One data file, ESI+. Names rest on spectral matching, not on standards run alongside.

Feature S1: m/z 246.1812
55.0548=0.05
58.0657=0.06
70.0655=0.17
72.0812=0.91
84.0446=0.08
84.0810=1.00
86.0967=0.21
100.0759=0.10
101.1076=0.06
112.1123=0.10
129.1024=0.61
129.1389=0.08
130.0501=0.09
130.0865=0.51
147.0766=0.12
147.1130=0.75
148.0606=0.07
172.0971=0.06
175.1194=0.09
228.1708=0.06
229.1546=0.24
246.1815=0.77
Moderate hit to Lysylvaline, CC(C)C(NC(=O)C(N)CCCCN)C(=O)O; C11H23N3O3 as [M+H]+. The formula is firmer than the structure. Compound class: Carboxylic acids and derivatives. Eluted at 15 s.
Peak assignments: 246.1815 C11H24N3O3+ (precursor); 229.1546 C11H21N2O3+ (NH3 lost); 228.1708 C11H22N3O2+ (H2O lost); 147.1130 C6H15N2O2+ (C5H9NO lost); 130.0865 C6H12NO2+ (C5H12N2O lost); 101.1076 C5H13N2+ (C6H11NO3 lost); 86.0967 C5H12N+ (C6H12N2O3 lost); 84.0810 C5H10N+ (C6H14N2O3 lost); 84.0446 C4H6NO+ (C7H18N2O2 lost); 72.0812 C4H10N+ (C7H14N2O3 lost); 70.0655 C4H8N+ (C7H16N2O3 lost)

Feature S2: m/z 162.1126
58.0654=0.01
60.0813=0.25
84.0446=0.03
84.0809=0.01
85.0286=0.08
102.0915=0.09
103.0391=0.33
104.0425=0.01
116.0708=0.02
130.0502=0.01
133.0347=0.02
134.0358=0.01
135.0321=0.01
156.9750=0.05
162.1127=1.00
[M+H]+, C7H15NO3, C(=O)([O-])CC(O)C[N+](C)(C)C, Carnitine [level 2]. (Organonitrogen compounds). Eluted at 17 s.
Peak assignments: 162.1127 C7H16NO3+ (precursor); 103.0391 C4H7O3+ (C3H9N lost); 102.0915 C5H12NO+ (C2H4O2 lost); 85.0286 C4H5O2+ acylcarnitine marker; 60.0813 C3H10N+ protonated trimethylamine; 58.0654 C3H8N+ dimethyliminium

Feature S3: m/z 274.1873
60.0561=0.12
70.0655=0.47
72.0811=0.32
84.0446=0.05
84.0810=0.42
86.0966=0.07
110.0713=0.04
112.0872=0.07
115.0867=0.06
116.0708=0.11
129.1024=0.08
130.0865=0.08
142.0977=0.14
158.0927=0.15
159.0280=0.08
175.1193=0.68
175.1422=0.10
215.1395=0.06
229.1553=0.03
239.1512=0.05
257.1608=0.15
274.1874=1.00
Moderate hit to Valylarginine, CC(C)C(N)C(=O)NC(CCCN=C(N)N)C(=O)O; C11H23N5O3 as [M+H]+. The formula is firmer than the structure. Class: Carboxylic acids and derivatives. Eluted at 18 s.
Peak assignments: 274.1874 C11H24N5O3+ (precursor); 257.1608 C11H21N4O3+ (NH3 lost); 239.1512 C11H19N4O2+ (H2O + NH3 lost); 215.1395 C10H19N2O3+ (CH5N3 lost); 175.1193 C6H15N4O2+ (C5H9NO lost); 158.0927 C6H12N3O2+ (C5H12N2O lost); 142.0977 C6H12N3O+ (C5H12N2O2 lost); 116.0708 C5H10NO2+ (C6H14N4O lost); 115.0867 C5H11N2O+ (C6H13N3O2 lost); 112.0872 C5H10N3+ (C6H14N2O3 lost); 110.0713 C5H8N3+ (C6H16N2O3 lost); 86.0966 C5H12N+ (C6H12N4O3 lost); 84.0810 C5H10N+ (C6H14N4O3 lost); 72.0811 C4H10N+; 70.0655 C4H8N+

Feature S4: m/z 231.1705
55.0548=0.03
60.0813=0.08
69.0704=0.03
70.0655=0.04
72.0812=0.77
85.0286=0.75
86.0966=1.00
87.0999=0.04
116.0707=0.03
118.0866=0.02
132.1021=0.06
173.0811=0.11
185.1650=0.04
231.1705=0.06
[M+H]+ of C11H22N2O3. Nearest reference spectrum Leucylvaline, CC(C)CC(N)C(=O)NC(C(=O)O)C(C)C; the fit is partial, so an isomer is as likely. Ambiguous: ValylIsoleucine (CCC(C)C(NC(=O)C(N)C(C)C)C(=O)O) fits too. (Organic acids and derivatives / Carboxylic acids and derivatives). Eluted at 40 s.
Peak assignments: 231.1705 C11H23N2O3+ (precursor); 185.1650 C10H21N2O+ (CH2O2 lost); 132.1021 C6H14NO2+ (C5H9NO lost); 118.0866 C5H12NO2+ (C6H11NO lost); 116.0707 C5H10NO2+ (C6H13NO lost); 86.0966 C5H12N+ (C6H11NO3 lost); 72.0812 C4H10N+ (C7H13NO3 lost); 70.0655 C4H8N+ (C7H15NO3 lost); 69.0704 C5H9+ (C6H14N2O3 lost); 55.0548 C4H7+ (C7H16N2O3 lost)

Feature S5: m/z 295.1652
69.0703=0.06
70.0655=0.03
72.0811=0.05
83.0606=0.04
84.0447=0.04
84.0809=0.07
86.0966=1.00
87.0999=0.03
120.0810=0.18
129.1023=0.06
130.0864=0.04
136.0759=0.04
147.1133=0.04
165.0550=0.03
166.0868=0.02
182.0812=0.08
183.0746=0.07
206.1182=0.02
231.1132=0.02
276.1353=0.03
Level 3: C15H22N2O4 | [M+H]+ | Ile-Tyr or isomer | CCC(C)C(N)C(=O)NC(Cc1ccc(O)cc1)C(=O)O. Compound class: Organic acids and derivatives / Carboxylic acids and derivatives. Eluted at 50 s.
Peak assignments: 182.0812 C9H12NO3+ (C6H11NO lost); 165.0550 C9H9O3+ (C6H14N2O lost); 136.0759 C8H10NO+ (C7H13NO3 lost); 120.0810 C8H10N+ (C7H13NO4 lost); 86.0966 C5H12N+; 84.0809 C5H10N+; 70.0655 C4H8N+

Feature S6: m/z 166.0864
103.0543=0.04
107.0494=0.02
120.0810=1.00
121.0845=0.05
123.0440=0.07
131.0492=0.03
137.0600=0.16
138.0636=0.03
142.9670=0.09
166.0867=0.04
Level 4: C9H12NO2+. Eluted at 86 s.
Peak assignments: 166.0867 C9H12NO2+ (precursor); 137.0600 C8H9O2+ (CH3N lost); 123.0440 C7H7O2+ (C2H5N lost); 120.0810 C8H10N+ (CH2O2 lost); 103.0543 C8H7+ (CH5NO2 lost)

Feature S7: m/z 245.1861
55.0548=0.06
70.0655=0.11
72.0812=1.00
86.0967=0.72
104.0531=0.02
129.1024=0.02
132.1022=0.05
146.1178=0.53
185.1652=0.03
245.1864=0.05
[M+H]+ of C12H24N2O3. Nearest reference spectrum H-Leu-Ile-OH, CCC(C)C(NC(=O)C(N)CC(C)C)C(=O)O; the fit is partial, so an isomer is as likely. Class: Organic acids and derivatives > Carboxylic acids and derivatives. Eluted at 160 s.
Peak assignments: 245.1864 C12H25N2O3+ (precursor); 185.1652 C10H21N2O+ (C2H4O2 lost); 146.1178 C7H16NO2+ (C5H9NO lost); 132.1022 C6H14NO2+ (C6H11NO lost); 86.0967 C5H12N+ (C7H13NO3 lost); 72.0812 C4H10N+ (C8H15NO3 lost); 70.0655 C4H8N+ (C8H17NO3 lost); 55.0548 C4H7+ (C8H18N2O3 lost)

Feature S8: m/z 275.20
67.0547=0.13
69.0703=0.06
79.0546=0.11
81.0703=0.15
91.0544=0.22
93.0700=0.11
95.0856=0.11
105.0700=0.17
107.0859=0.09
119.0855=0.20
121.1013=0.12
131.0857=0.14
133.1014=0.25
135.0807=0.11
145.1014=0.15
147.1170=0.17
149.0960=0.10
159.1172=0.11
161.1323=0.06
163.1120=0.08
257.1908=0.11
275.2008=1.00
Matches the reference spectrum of FA 18:4;O: C18H28O3, ion [M+H-H2O]+. Class: fatty acid. Eluted at 254 s.
Peak assignments: 275.2008 C18H27O2+ (precursor); 257.1908 C18H25O+ (H2O lost); 163.1120 C11H15O+ (C7H12O lost); 161.1323 C12H17+ (C6H10O2 lost); 159.1172 C12H15+ (C6H12O2 lost); 149.0960 C10H13O+ (C8H14O lost); 147.1170 C11H15+ (C7H12O2 lost); 145.1014 C11H13+ (C7H14O2 lost); 135.0807 C9H11O+ (C9H16O lost); 133.1014 C10H13+ (C8H14O2 lost); 131.0857 C10H11+ (C8H16O2 lost); 121.1013 C9H13+ (C9H14O2 lost); 119.0855 C9H11+ (C9H16O2 lost); 107.0859 C8H11+ (C10H16O2 lost); 105.0700 C8H9+ (C10H18O2 lost); 95.0856 C7H11+ (C11H16O2 lost); 93.0700 C7H9+ (C11H18O2 lost); 91.0544 C7H7+ (C11H20O2 lost); 81.0703 C6H9+ (C12H18O2 lost); 79.0546 C6H7+ (C12H20O2 lost); 69.0703 C5H9+; 67.0547 C5H7+

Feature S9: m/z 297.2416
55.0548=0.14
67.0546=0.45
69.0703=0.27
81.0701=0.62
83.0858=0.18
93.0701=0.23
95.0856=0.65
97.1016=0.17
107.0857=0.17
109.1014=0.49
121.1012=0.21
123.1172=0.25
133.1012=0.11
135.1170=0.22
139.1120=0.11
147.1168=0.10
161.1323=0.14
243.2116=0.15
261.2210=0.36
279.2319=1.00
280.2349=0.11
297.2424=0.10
[M+H]+ of FA 18:2;O, C18H32O3; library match, given at the level the spectrum supports. (fatty acid). Eluted at 259 s.
Peak assignments: 297.2424 C18H33O3+ (precursor); 279.2319 C18H31O2+ (H2O lost); 261.2210 C18H29O+ (2 H2O lost); 243.2116 C18H27+ (3 H2O lost); 161.1323 C12H17+ (C6H16O3 lost); 147.1168 C11H15+ (C7H18O3 lost); 139.1120 C9H15O+ (C9H18O2 lost); 135.1170 C10H15+ (C8H18O3 lost); 133.1012 C10H13+ (C8H20O3 lost); 123.1172 C9H15+ (C9H18O3 lost); 121.1012 C9H13+ (C9H20O3 lost); 109.1014 C8H13+ (C10H20O3 lost); 107.0857 C8H11+ (C10H22O3 lost); 97.1016 C7H13+; 95.0856 C7H11+; 93.0701 C7H9+; 83.0858 C6H11+; 81.0701 C6H9+; 69.0703 C5H9+; 67.0546 C5H7+; 55.0548 C4H7+

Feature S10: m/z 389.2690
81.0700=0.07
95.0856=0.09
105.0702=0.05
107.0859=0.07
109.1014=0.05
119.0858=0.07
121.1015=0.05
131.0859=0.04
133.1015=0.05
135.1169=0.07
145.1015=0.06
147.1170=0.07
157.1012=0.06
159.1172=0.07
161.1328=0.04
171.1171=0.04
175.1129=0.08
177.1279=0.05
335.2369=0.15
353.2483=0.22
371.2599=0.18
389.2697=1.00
C24H36O4, [M+H]+: CC(CCC(=O)O)C1CCC2C3CC(=O)C4CC(=O)CCC4(C)C3CCC12C or an isomer (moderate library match). Could also be CC(CCC(=O)O)C1CCC2C3C(=O)CC4CC(=O)CCC4(C)C3CCC12C. Eluted at 289 s.
Peak assignments: 389.2697 C24H37O4+ (precursor); 371.2599 C24H35O3+ (H2O lost); 353.2483 C24H33O2+ (2 H2O lost); 335.2369 C24H31O+ (3 H2O lost); 177.1279 C12H17O+; 175.1129 C12H15O+; 171.1171 C13H15+; 161.1328 C12H17+; 159.1172 C12H15+; 157.1012 C12H13+; 147.1170 C11H15+; 145.1015 C11H13+; 135.1169 C10H15+; 133.1015 C10H13+; 131.0859 C10H11+; 121.1015 C9H13+; 119.0858 C9H11+; 107.0859 C8H11+; 105.0702 C8H9+; 95.0856 C7H11+

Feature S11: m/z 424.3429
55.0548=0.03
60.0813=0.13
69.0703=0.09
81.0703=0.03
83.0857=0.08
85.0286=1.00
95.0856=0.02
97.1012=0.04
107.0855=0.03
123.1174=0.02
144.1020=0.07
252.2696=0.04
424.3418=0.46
[M+H]+ of CAR 18:2, C25H45NO4; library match, given at the level the spectrum supports. Compound class: acylcarnitine. Eluted at 377 s.
Peak assignments: 424.3418 C25H46NO4+ (precursor); 144.1020 C7H14NO2+; 107.0855 C8H11+; 97.1012 C7H13+; 95.0856 C7H11+; 85.0286 C4H5O2+; 83.0857 C6H11+; 81.0703 C6H9+; 69.0703 C5H9+; 60.0813 C3H10N+; 55.0548 C4H7+

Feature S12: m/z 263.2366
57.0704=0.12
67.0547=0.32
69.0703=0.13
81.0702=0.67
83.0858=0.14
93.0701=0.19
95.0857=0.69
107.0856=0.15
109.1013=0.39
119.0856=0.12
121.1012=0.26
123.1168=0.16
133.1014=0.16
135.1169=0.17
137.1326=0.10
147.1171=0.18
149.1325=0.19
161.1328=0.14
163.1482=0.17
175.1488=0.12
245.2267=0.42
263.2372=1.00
Neutral formula C18H30O ([M+H]+); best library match 2,4,6-Tri-tert-butylphenol, SMILES CC(C)(C)c1cc(C(C)(C)C)c(O)c(C(C)(C)C)c1. (Benzenoids / Benzene and substituted derivatives). Eluted at 381 s.
Peak assignments: 263.2372 C18H31O+ (precursor); 245.2267 C18H29+ (H2O lost); 175.1488 C13H19+ (C5H12O lost); 163.1482 C12H19+ (C6H12O lost); 161.1328 C12H17+ (C6H14O lost); 149.1325 C11H17+ (C7H14O lost); 147.1171 C11H15+ (C7H16O lost); 135.1169 C10H15+ (C8H16O lost); 133.1014 C10H13+ (C8H18O lost); 123.1168 C9H15+ (C9H16O lost); 121.1012 C9H13+ (C9H18O lost); 119.0856 C9H11+ (C9H20O lost); 109.1013 C8H13+ (C10H18O lost); 107.0856 C8H11+ (C10H20O lost); 95.0857 C7H11+ (C11H20O lost); 93.0701 C7H9+ (C11H22O lost); 83.0858 C6H11+ (C12H20O lost); 81.0702 C6H9+ (C12H22O lost); 69.0703 C5H9+ (C13H22O lost); 67.0547 C5H7+ (C13H24O lost); 57.0704 C4H9+

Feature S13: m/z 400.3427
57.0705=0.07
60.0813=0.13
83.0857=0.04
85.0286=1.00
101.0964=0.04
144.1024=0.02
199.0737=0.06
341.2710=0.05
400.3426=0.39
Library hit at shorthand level: CAR 16:0 | C23H46NO4 | [M]+. Class: acylcarnitine. Eluted at 389 s.
Peak assignments: 400.3426 C23H46NO4+ (precursor); 144.1024 C7H14NO2+; 85.0286 C4H5O2+; 60.0813 C3H10N+; 57.0705 C4H9+

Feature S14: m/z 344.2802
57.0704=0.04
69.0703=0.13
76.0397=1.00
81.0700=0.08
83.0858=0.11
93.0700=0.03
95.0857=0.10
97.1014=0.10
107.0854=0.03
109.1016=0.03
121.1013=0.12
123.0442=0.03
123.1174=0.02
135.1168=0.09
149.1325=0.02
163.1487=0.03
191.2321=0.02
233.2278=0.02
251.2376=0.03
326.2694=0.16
[M+H]+ of C19H37NO4. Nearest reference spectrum 2-(3-hydroxyheptadecanamido)acetic acid, OC(CCCCCCCCCCCCCC)CC(=O)NCC(=O)O; the fit is partial, so an isomer is as likely. Chain isomers are possible. Belongs to Carboxylic acids and derivatives. Eluted at 402 s.
Peak assignments: 326.2694 C19H36NO3+ (H2O lost); 251.2376 C17H31O+ (C2H7NO3 lost); 233.2278 C17H29+ (C2H9NO4 lost); 163.1487 C12H19+ (C7H19NO4 lost); 149.1325 C11H17+ (C8H21NO4 lost); 135.1168 C10H15+; 123.1174 C9H15+; 121.1013 C9H13+; 109.1016 C8H13+; 107.0854 C8H11+; 97.1014 C7H13+; 95.0857 C7H11+; 93.0700 C7H9+; 83.0858 C6H11+; 81.0700 C6H9+; 76.0397 C2H6NO2+

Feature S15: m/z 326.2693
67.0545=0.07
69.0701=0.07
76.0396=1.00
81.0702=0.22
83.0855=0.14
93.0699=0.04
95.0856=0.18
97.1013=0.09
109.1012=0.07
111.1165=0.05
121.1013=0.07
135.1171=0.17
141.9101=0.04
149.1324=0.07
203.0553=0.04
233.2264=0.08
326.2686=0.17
Tentative: FA 17:1 amide of glycine (C19H35NO3, [M+H]+). Belongs to N-acyl amide. Possibly an in-source product of S14. Eluted at 403 s.
Peak assignments: 326.2686 C19H36NO3+ (precursor); 149.1324 C11H17+ (C8H19NO3 lost); 135.1171 C10H15+ (C9H21NO3 lost); 121.1013 C9H13+; 111.1165 C8H15+; 109.1012 C8H13+; 97.1013 C7H13+; 95.0856 C7H11+; 93.0699 C7H9+; 83.0855 C6H11+; 81.0702 C6H9+; 76.0396 C2H6NO2+; 69.0701 C5H9+; 67.0545 C5H7+

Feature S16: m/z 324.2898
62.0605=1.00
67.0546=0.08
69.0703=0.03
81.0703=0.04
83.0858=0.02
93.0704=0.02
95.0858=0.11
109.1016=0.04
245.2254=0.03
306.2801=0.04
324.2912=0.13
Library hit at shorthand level: NAE 18:2 | C20H37NO2 | [M+H]+. (N-acylethanolamine). Eluted at 411 s.
Peak assignments: 324.2912 C20H38NO2+ (precursor); 306.2801 C20H36NO+ (H2O lost); 109.1016 C8H13+; 95.0858 C7H11+; 93.0704 C7H9+; 83.0858 C6H11+; 81.0703 C6H9+; 69.0703 C5H9+; 67.0546 C5H7+; 62.0605 C2H8NO+

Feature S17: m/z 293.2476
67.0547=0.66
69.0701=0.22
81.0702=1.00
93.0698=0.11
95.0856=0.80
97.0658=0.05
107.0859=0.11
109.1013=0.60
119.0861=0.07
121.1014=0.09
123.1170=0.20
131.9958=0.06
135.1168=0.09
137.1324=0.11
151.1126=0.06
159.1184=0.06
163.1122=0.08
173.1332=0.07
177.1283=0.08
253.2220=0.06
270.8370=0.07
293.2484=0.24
[M+H-H2O]+ of FA 18:2;O methyl ester, C19H34O3; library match, given at the level the spectrum supports. The places of the oxygens and of any double bond are not determined. (fatty acid ester). Eluted at 432 s.
Peak assignments: 293.2484 C19H33O2+ (precursor); 177.1283 C12H17O+ (C7H16O lost); 163.1122 C11H15O+ (C8H18O lost); 137.1324 C10H17+ (C9H16O2 lost); 135.1168 C10H15+ (C9H18O2 lost); 123.1170 C9H15+ (C10H18O2 lost); 121.1014 C9H13+ (C10H20O2 lost); 119.0861 C9H11+ (C10H22O2 lost); 109.1013 C8H13+ (C11H20O2 lost); 107.0859 C8H11+ (C11H22O2 lost); 95.0856 C7H11+ (C12H22O2 lost); 93.0698 C7H9+; 81.0702 C6H9+; 69.0701 C5H9+; 67.0547 C5H7+

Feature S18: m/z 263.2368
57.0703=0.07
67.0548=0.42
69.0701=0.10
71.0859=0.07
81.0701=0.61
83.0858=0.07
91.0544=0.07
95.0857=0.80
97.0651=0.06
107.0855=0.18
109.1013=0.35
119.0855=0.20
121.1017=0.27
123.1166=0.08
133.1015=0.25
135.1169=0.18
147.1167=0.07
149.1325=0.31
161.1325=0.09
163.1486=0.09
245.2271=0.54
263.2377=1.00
Neutral formula C18H30O ([M+H]+); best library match 2,4,6-Tri-tert-butylphenol, SMILES CC(C)(C)c1cc(C(C)(C)C)c(O)c(C(C)(C)C)c1. Belongs to Benzene and substituted derivatives. Eluted at 442 s.
Peak assignments: 263.2377 C18H31O+ (precursor); 245.2271 C18H29+ (H2O lost); 163.1486 C12H19+ (C6H12O lost); 161.1325 C12H17+ (C6H14O lost); 149.1325 C11H17+ (C7H14O lost); 147.1167 C11H15+ (C7H16O lost); 135.1169 C10H15+ (C8H16O lost); 133.1015 C10H13+ (C8H18O lost); 123.1166 C9H15+ (C9H16O lost); 121.1017 C9H13+ (C9H18O lost); 119.0855 C9H11+ (C9H20O lost); 109.1013 C8H13+ (C10H18O lost); 95.0857 C7H11+ (C11H20O lost); 81.0701 C6H9+ (C12H22O lost); 67.0548 C5H7+ (C13H24O lost); 57.0703 C4H9+ from *C(C)(C)C

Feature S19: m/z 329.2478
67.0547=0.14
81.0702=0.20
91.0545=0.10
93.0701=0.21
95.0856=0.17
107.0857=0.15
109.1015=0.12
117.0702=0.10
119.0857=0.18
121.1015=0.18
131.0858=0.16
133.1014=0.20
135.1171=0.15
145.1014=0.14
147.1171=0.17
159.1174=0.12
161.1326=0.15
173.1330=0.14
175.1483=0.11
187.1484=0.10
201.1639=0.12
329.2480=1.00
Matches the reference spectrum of FA 22:6: C22H32O2, ion [M+H]+. (fatty acid). Eluted at 460 s.
Peak assignments: 329.2480 C22H33O2+ (precursor); 201.1639 C15H21+ (C7H12O2 lost); 187.1484 C14H19+ (C8H14O2 lost); 175.1483 C13H19+ (C9H14O2 lost); 173.1330 C13H17+ (C9H16O2 lost); 161.1326 C12H17+ (C10H16O2 lost); 159.1174 C12H15+ (C10H18O2 lost); 147.1171 C11H15+ (C11H18O2 lost); 145.1014 C11H13+ (C11H20O2 lost); 135.1171 C10H15+ (C12H18O2 lost); 133.1014 C10H13+ (C12H20O2 lost); 131.0858 C10H11+ (C12H22O2 lost); 121.1015 C9H13+; 119.0857 C9H11+; 117.0702 C9H9+; 109.1015 C8H13+; 107.0857 C8H11+; 95.0856 C7H11+; 93.0701 C7H9+; 91.0545 C7H7+; 81.0702 C6H9+; 67.0547 C5H7+

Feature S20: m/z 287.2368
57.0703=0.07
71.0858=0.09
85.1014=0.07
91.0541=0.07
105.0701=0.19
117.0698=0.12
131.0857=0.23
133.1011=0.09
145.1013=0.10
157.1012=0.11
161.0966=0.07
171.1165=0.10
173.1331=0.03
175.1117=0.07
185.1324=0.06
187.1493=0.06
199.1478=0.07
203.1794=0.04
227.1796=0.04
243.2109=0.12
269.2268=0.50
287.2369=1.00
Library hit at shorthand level: FA 20:4 | C20H32O2 | [M+H-H2O]+. Class: fatty acid. Eluted at 466 s.
Peak assignments: 287.2369 C20H31O+ (precursor); 269.2268 C20H29+ (H2O lost); 243.2109 C18H27+ (C2H4O lost); 227.1796 C17H23+ (C3H8O lost); 203.1794 C15H23+ (C5H8O lost); 199.1478 C15H19+ (C5H12O lost); 187.1493 C14H19+ (C6H12O lost); 185.1324 C14H17+ (C6H14O lost); 175.1117 C12H15O+ (C8H16 lost); 173.1331 C13H17+ (C7H14O lost); 171.1165 C13H15+ (C7H16O lost); 161.0966 C11H13O+ (C9H18 lost); 157.1012 C12H13+ (C8H18O lost); 145.1013 C11H13+ (C9H18O lost); 133.1011 C10H13+ (C10H18O lost); 131.0857 C10H11+ (C10H20O lost); 117.0698 C9H9+ (C11H22O lost); 105.0701 C8H9+ (C12H22O lost); 91.0541 C7H7+ (C13H24O lost); 85.1014 C6H13+

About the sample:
Species: Mus musculus
MS platform: Q Exactive
Study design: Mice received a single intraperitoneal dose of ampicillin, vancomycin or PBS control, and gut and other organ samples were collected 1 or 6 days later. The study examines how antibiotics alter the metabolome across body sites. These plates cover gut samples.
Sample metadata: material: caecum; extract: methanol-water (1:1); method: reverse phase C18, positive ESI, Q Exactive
Data set: ABX 3D Mouse Plates 1-16
Tags: 3DMouse
MassIVE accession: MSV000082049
